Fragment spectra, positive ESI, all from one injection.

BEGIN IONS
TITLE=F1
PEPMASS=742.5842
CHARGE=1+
81.071 4 C6H9+
93.071 5 C7H9+
94.066 4
95.086 4 C7H11+
107.086 4
121.102 4 C9H13+
133.103 4
245.230 4
250.253 7 C17H32N+
262.227 5
262.253 100 C18H32N+
263.256 24
280.263 8 C18H34NO+
300.294 5
544.509 13 C36H66NO2+
545.513 8 C33H69O5+
546.532 5
562.519 8 C36H68NO3+
END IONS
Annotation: Lipid HexCer 36:2;O3 (C42H79NO9, [M+H]+); chains and positions are not fixed. Estimated probability 0.96. RT 415 s.

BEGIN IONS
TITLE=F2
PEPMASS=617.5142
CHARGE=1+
81.070 47 C6H9+
83.086 22 C6H11+
93.070 23 C7H9+
95.086 48 C7H11+
97.101 17 C7H13+
107.087 20 C8H11+
109.101 31 C8H13+
121.101 24 C9H13+
123.117 16 C9H15+
135.117 21 C10H15+
149.133 18 C11H17+
261.221 18 C18H29O+
335.224 14 C20H31O4+
337.274 18 C21H37O3+
339.290 25 C21H39O3+
599.504 28 C39H67O4+ loss of H2O
600.507 16
617.513 100 C39H69O5+ precursor
END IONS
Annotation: Ion formula probably C39H69O5+. Estimated probability 0.70. RT 404 s.

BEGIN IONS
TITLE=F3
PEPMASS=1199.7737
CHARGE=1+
203.143 8 C14H19O+
219.174 100 C15H23O+ (piece *Cc1cc(C(C)(C)C)c(O)c(C(C)(C)C)c1)
220.178 16
921.585 3
922.588 3
1199.773 30 C73H108NaO12+ precursor
END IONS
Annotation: C73H108O12, seen as [M+Na]+; assigned to Antioxidant 1010, CC(C)(C)c1cc(CCC(=O)OCC(COC(=O)CCc2cc(C(C)(C)C)c(O)c(C(C)(C)C)c2)(COC(=O)CCc2cc(C(C)(C)C)c(O)c(C(C)(C)C)c2)COC(=O)CCc2cc(C(C)(C)C)c(O)c(C(C)(C)C)c2)cc(C(C)(C)C)c1O. Estimated probability 0.96. RT 409 s.
Structure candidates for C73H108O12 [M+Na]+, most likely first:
Antioxidant 1010, CC(C)(C)c1cc(CCC(=O)OCC(COC(=O)CCc2cc(C(C)(C)C)c(O)c(C(C)(C)C)c2)(COC(=O)CCc2cc(C(C)(C)C)c(O)c(C(C)(C)C)c2)COC(=O)CCc2cc(C(C)(C)C)c(O)c(C(C)(C)C)c2)cc(C(C)(C)C)c1O (0.96)
something else (0.04)

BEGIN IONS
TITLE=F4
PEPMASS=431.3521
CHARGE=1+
81.070 8 C6H9+
85.101 7 C6H13+
90.977 12
95.086 7 C7H11+
119.086 10 C9H11+
151.075 22 C9H11O2+
158.964 7
165.055 9 C9H9O3+
165.091 14 C10H13O2+
167.070 100 C9H11O3+
168.074 11
189.091 7 C12H13O2+
193.086 11 C11H13O3+
203.107 9 C13H15O2+
207.102 14 C12H15O3+
221.117 7 C13H17O3+
226.951 7
431.351 32 C28H47O3+ precursor
END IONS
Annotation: Ion formula C28H47O3+; adduct and structure open. Estimated probability 0.93. RT 398 s.
Structure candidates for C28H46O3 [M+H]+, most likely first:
CC(=CCC1=C(O)C(C)=C(C)C(=O)C1=O)CCCC(C)CCCC(C)CCCC(C)C (0.12)
CC1=C(C)C2=C(CCC(C)(CCCC(C)CCCC(C)CCCC(C)C)O2)C(=O)C1=O (0.03)
Cc1c(O)cc2c(c1C)OC(C)(CCCC(C)CCCC(C)CCCC(C)C)CC2=O (0.03)
something else (0.82)

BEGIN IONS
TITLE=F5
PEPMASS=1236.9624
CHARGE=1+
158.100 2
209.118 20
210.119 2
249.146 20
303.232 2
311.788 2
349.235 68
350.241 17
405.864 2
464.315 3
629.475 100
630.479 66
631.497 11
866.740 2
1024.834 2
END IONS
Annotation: No annotation. RT 386 s.

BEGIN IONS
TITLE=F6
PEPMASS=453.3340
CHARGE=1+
187.013 3
187.037 100 C9H8NaO3+
188.040 10
453.334 27 C28H46NaO3+ precursor
END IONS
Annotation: Ion formula C28H46NaO3+; adduct and structure open. Another ion of the same compound would help confirm this. Estimated probability 0.91. RT 397 s.

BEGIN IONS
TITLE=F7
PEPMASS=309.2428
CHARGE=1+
79.055 18 C6H7+
81.070 37 C6H9+
93.070 37 C7H9+
95.087 28 C7H11+
97.101 38 C7H13+
99.081 48 C6H11O+
107.086 40 C8H11+
109.103 26
121.101 33 C9H13+
125.096 33 C8H13O+
135.119 25
151.112 44 C10H15O+
161.135 18
163.114 18
179.146 22
259.210 19
277.216 100 C18H29O2+ loss of CH4O
278.225 25 C18H30O2+•
END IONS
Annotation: Ion formula C19H33O3+; adduct and structure open. Estimated probability 1.00. RT 368 s.

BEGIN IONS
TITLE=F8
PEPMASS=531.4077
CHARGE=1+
77.006 5 C2H5OS+
83.086 4
85.101 14 C6H13+
97.101 10 C7H13+
105.001 100 C3H5O2S+
106.004 3
106.996 3
111.117 7 C8H15+
123.011 7 C3H7O3S+
273.188 3
345.210 7 C18H33O4S+
447.347 4
END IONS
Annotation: C30H59O5S+; most likely C30H58O5S as [M+H]+. No structure assigned. Estimated probability 0.98. RT 396 s.
Structure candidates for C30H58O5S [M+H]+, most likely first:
Didodecyl 3,3'-sulphinylbispropionate, CCCCCCCCCCCCOC(=O)CC[S+]([O-])CCC(=O)OCCCCCCCCCCCC (0.44)
CCCCCCCCCCCCOC(=O)CCSCCC(=O)OCCCCCCC(O)CCCCC (0.04)
CCCCCCCCCCCCOC(=O)CCSCC(O)C(=O)OCCCCCCCCCCCC (0.03)
CCCCCCCCCCCCOC(=O)CCSCCC(=O)OCCCCCCCCCCCCO (in silico) (0.03)
something else (0.46)

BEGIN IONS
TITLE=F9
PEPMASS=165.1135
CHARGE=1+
83.061 47 C4H7N2+ loss of C4H6N2
84.045 3
107.060 6 C6H7N2+ loss of C2H6N2
123.092 4 C7H11N2+ loss of CH2N2
124.087 100 C6H10N3+ loss of C2H3N
125.071 9
125.082 45 C5H9N4+ loss of C3H4
125.107 3
147.092 3
148.087 37 C8H10N3+ loss of NH3
149.071 2
149.082 9 C7H9N4+ loss of CH4
149.091 3
165.114 69 C8H13N4+ precursor
END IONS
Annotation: Ion formula C8H13N4+; adduct and structure open. Estimated probability 1.00. RT 374 s.

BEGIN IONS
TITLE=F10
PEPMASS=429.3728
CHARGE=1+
81.070 4 C6H9+
85.101 6 C6H13+
95.086 6 C7H11+
109.101 4
137.096 3
149.096 10 C10H13O+
163.112 20 C11H15O+
165.091 100 C10H13O2+
166.094 12
175.112 7 C12H15O+
177.091 10 C11H13O2+
187.112 3
191.107 12 C12H15O2+
201.127 3
205.122 12 C13H17O2+
219.138 6 C14H19O2+
233.154 3
429.373 27 C29H49O2+ precursor
END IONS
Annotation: Ion formula C29H49O2+; adduct and structure open. Estimated probability 0.98. RT 395 s.

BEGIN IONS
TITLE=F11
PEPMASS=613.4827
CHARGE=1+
81.070 83 C6H9+
93.070 45 C7H9+
95.086 85 C7H11+
107.085 49 C8H11+
109.101 72 C8H13+
119.086 44 C9H11+
121.101 44 C9H13+
133.101 47 C10H13+
135.118 37
145.103 30
147.117 39 C11H15+
149.133 31 C11H17+
159.117 33 C12H15+
173.120 39
173.135 34
335.263 29
337.274 29 C21H37O3+
613.483 100 C39H65O5+ precursor
END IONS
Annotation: C39H65O5+; most likely C39H64O5 as [M+H]+. No structure assigned. Estimated probability 0.94. RT 373 s.

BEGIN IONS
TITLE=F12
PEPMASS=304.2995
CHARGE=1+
91.054 43 C7H7+
92.058 2
129.988 22
212.237 24 C14H30N+ loss of C7H8
213.244 4
244.742 1
304.299 100 C21H38N+ precursor
END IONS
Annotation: Benzododecinium, CCCCCCCCCCCC[N+](C)(C)Cc1ccccc1 or a close isomer (C21H38N, [M]+). Estimated probability 0.93. RT 400 s.
Structure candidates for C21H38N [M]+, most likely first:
Benzododecinium, CCCCCCCCCCCC[N+](C)(C)Cc1ccccc1 (0.47)
something else (0.53)

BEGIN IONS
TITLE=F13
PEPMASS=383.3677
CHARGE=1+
81.070 39 C6H9+
95.086 45 C7H11+
97.101 17 C7H13+
107.085 20 C8H11+
109.101 35 C8H13+
121.103 15
123.117 17 C9H15+
133.101 24 C10H13+
135.117 37 C10H15+
147.117 51 C11H15+
149.132 20 C11H17+
160.997 12
161.133 47 C12H17+
175.148 28 C13H19+
189.166 16
243.215 14
273.120 22
383.367 100 C28H47+ precursor
END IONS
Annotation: Ion formula C28H47+; adduct and structure open. Estimated probability 1.00. RT 368 s.
Structure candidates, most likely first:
Campesterol, CC(C)C(C)CCC(C)C1CCC2C3CC=C4CC(O)CCC4(C)C3CCC12C as [M+H-H2O]+ (0.26)
6alpha-hydroxycampestanol, CC(C)C(C)CCC(C)C1CCC2C3CC(O)C4CC(O)CCC4(C)C3CCC12C as [M+H-2H2O]+ (0.04)
something else (0.70)

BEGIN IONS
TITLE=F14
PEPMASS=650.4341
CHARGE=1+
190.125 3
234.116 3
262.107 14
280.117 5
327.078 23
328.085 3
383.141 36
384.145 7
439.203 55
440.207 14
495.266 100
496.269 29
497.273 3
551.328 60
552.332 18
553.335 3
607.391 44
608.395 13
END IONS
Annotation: Unassigned. RT 412 s.

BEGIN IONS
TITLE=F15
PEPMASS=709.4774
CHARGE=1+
81.070 13 C6H9+
83.086 4 C6H11+
85.101 5 C6H13+
95.086 12 C7H11+
101.071 6
109.101 7 C8H13+
123.118 4
134.982 100 CH5NaO4P+
453.245 3
495.273 4
496.279 4
575.502 14
576.509 7
597.485 61
598.489 30
599.490 5
608.402 3
709.477 25 C38H71NaO8P+ precursor
END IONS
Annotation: C38H71NaO8P+; most likely C38H71O8P as [M+Na]+. No structure assigned. Estimated probability 0.96. RT 413 s.
Structure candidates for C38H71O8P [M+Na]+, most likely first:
CCCCCC=CCC=CCCCCCCCC(=O)OC(COC(=O)CCCCCCCCCCCCCCC)COP(=O)(O)OC (0.30)
CCCCCC=CCC=CCCCCCCCC(=O)OCC(COP(=O)(O)OC)OC(=O)CCCCCCCCCCCCCCC (in silico) (0.05)
CCCCCCC=CCC=CCCCCCCCC(=O)OC(COC(=O)CCCCCCCCCCCCCC)COP(=O)(O)OC (0.04)
CCCCCC=CCC=CCCCCCCCCCC(=O)OC(COC(=O)CCCCCCCCCCCCC)COP(=O)(O)OC (0.03)
something else (0.58)

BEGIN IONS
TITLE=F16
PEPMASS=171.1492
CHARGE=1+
83.086 14 C6H11+ loss of C3H8N2O
89.071 85 C3H9N2O+ loss of C6H10
90.075 3
100.112 22 C6H14N+ loss of C3H5NO
129.988 9
130.062 3
171.149 100 C9H19N2O+ precursor
END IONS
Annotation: C9H19N2O+; most likely C9H18N2O as [M+H]+. No structure assigned. Estimated probability 0.96. RT 383 s.
Structure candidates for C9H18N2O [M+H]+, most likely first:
1-Cyclohexyl-3-ethylurea, CCNC(=O)NC1CCCCC1 (0.23)
2-amino-N-cyclohexylpropanamide, CC(N)C(=O)NC1CCCCC1 (0.07)
something else (0.70)

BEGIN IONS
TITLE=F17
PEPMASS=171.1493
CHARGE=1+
83.086 12 C6H11+ loss of C3H8N2O
89.071 71 C3H9N2O+ loss of C6H10
90.075 3
100.112 31 C6H14N+ loss of C3H5NO
129.988 13
130.063 5
171.149 100 C9H19N2O+ precursor
END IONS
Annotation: C9H19N2O+; most likely C9H18N2O as [M+H]+. No structure assigned. Estimated probability 0.96. RT 415 s.
Structure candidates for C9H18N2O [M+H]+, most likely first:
1-Cyclohexyl-3-ethylurea, CCNC(=O)NC1CCCCC1 (0.23)
2-amino-N-cyclohexylpropanamide, CC(N)C(=O)NC1CCCCC1 (0.07)
something else (0.70)

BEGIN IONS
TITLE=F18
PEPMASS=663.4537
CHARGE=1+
81.070 8
164.083 17
165.091 45
203.107 15
205.122 9
327.077 35 C18H16O4P+
383.141 58 C22H24O4P+
384.145 15
424.334 47
425.336 11
439.203 69 C26H32O4P+
440.207 24
495.266 100 C30H40O4P+
496.269 37
551.328 56 C34H48O4P+
552.332 22
607.390 33 C38H56O4P+ loss of C4H8
608.394 16
END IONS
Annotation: Tentative: Tris(2,4-di-tert-butylphenyl)phosphate (C42H63O4P, [M+H]+), CC(C)(C)c1ccc(OP(=O)(Oc2ccc(C(C)(C)C)cc2C(C)(C)C)Oc2ccc(C(C)(C)C)cc2C(C)(C)C)c(C(C)(C)C)c1, or a close isomer. RT 364 s.

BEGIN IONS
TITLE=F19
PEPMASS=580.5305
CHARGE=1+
81.070 19 C6H9+
83.086 7 C6H11+
93.070 8 C7H9+
95.086 21 C7H11+
109.101 11 C8H13+
264.268 63 C18H34N+
265.252 12 C18H33O+
265.272 10
282.279 77 C18H36NO+
283.282 17
300.289 56 C18H38NO2+
301.293 12
318.300 20 C18H40NO3+
544.509 14 C36H66NO2+ loss of 2 H2O
545.513 7
562.520 100 C36H68NO3+ loss of H2O
563.523 48
580.531 12 C36H70NO4+ precursor
END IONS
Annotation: C36H70NO4+; most likely C36H69NO4 as [M+H]+. No structure assigned. Estimated probability 0.99. RT 407 s.

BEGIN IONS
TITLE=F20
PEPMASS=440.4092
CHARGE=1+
81.071 14 C6H9+
83.086 7 C6H11+
87.045 5 C4H7O2+
90.056 5 C3H8NO2+
91.055 4 C7H7+
95.087 19 C7H11+
97.102 5 C7H13+
109.102 18
121.102 7 C9H13+
123.118 4
129.989 7
186.185 100 C11H24NO+
187.191 5
280.263 65 C18H34NO+
281.271 15
298.274 71 C18H36NO2+
299.281 17
440.410 96 C27H54NO3+ precursor
END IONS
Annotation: Ion formula C27H54NO3+; adduct and structure open. Estimated probability 0.94. RT 404 s.

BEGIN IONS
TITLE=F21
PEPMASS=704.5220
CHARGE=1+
79.054 4 C6H7+
81.070 25 C6H9+
83.086 9 C6H11+
85.101 8 C6H13+
93.070 6 C7H9+
95.086 27 C7H11+
97.101 6 C7H13+
107.086 5 C8H11+
109.101 15 C8H13+
121.101 4 C9H13+
123.117 7 C9H15+
169.026 11 C4H10O5P+
239.237 4 C16H31O+
263.237 4
495.267 4
575.503 100 C37H67O4+
576.507 49
577.510 8
END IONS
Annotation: Ion formula C38H75NO8P+; adduct and structure open. Estimated probability 0.97. RT 366 s.

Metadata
Source: Zea mays with Bacillus subtilis
MS platform: Q-Exactive
Preparation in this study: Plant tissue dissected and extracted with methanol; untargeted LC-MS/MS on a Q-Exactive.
Extract: methanol
Treatment: Bacillus subtilis inoculation
Material: corn plant tissue
Data set: Corn-Bacillus Interaction V
